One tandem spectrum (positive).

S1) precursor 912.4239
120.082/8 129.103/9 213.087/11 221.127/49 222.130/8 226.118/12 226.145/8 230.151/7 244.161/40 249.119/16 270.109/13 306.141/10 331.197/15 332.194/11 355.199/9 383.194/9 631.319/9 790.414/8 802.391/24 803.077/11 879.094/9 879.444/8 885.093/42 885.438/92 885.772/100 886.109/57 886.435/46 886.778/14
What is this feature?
No confident match or formula. Retention time: 3.6 min.

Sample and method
Organism or sample type: Mus musculus
Instrument: impact
Health: colorectal cancer
Extract: methanol-water (1:1)
Material: caecum tissue
Method: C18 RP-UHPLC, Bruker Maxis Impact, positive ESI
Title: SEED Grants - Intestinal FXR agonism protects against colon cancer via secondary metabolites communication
Keywords: SEED Grants, Mouse, GNPS, Metabolomics
Repository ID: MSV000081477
